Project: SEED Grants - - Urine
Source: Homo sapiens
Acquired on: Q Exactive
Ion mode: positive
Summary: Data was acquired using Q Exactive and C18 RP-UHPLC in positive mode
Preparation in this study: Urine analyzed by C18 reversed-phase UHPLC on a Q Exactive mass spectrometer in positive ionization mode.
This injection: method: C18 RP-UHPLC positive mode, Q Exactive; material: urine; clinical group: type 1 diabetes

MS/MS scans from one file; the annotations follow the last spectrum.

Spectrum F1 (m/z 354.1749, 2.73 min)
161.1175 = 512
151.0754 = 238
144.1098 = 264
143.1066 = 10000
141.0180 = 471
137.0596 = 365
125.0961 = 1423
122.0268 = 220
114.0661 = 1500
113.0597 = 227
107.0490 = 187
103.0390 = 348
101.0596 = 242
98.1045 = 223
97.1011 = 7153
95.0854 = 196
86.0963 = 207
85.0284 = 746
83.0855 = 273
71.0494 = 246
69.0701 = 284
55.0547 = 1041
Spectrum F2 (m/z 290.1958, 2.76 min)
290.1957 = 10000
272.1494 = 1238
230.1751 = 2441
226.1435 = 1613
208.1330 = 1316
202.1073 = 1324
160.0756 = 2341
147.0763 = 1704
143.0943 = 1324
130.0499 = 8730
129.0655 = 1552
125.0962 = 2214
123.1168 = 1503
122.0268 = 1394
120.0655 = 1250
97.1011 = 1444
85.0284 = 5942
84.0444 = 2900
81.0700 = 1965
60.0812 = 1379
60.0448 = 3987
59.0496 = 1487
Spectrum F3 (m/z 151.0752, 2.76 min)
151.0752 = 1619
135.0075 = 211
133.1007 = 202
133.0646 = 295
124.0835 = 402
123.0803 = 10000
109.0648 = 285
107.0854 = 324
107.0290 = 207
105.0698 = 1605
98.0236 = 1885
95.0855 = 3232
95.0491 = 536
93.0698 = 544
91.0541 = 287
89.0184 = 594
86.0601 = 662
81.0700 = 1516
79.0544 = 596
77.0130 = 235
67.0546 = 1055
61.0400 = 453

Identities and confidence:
F1 (354.1749): Ion C14H28NO9+, likely [M+NH4]+ of C14H24O9; structure open.
Peaks:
m/z 161.1175 C8H17O3+
m/z 143.1066 C8H15O2+
m/z 141.0180 C6H5O4+
m/z 125.0961 C8H13O+
m/z 97.1011 C7H13+
m/z 85.0284 C4H5O2+
m/z 55.0547 C4H7+
F2 (290.1958): Level 3: CAR 7:0;O | C14H27NO5 | [M+H]+. Only the carbons, unsaturation and extra oxygens of the chain are known.
Peaks:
m/z 290.1957 C14H28NO5+ (precursor)
m/z 230.1751 C12H24NO3+
m/z 226.1435 C12H20NO3+
m/z 208.1330 C12H18NO2+
m/z 202.1073 C9H16NO4+
m/z 130.0499 C5H8NO3+
m/z 125.0962 C8H13O+
m/z 123.1168 C9H15+
m/z 120.0655 C4H10NO3+
m/z 97.1011 C7H13+
m/z 85.0284 C4H5O2+
m/z 84.0444 C4H6NO+
m/z 81.0700 C6H9+
m/z 60.0812 C3H10N+
m/z 60.0448 C2H6NO+
m/z 59.0496 C3H7O+
F3 (151.0752): Composition C9H11O2+; not identified further.
Peaks:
m/z 151.0752 C9H11O2+ (precursor)
m/z 123.0803 C8H11O+
m/z 105.0698 C8H9+
m/z 95.0855 C7H11+
m/z 95.0491 C6H7O+
m/z 93.0698 C7H9+
m/z 81.0700 C6H9+
m/z 79.0544 C6H7+
m/z 67.0546 C5H7+
